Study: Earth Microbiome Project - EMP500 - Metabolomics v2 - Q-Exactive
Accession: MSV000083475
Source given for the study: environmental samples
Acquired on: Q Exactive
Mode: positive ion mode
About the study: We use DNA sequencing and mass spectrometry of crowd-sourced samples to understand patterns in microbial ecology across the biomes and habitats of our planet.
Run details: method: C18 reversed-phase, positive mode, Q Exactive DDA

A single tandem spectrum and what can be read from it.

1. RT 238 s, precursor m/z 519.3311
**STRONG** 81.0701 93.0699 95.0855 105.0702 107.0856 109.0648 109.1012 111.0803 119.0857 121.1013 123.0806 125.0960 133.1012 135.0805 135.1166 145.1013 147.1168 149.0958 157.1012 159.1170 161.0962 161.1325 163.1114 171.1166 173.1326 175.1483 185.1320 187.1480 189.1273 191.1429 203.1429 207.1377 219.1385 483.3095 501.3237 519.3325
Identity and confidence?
The ion is C30H47O7+. This ion alone may not settle the call. Confidence 0.97.
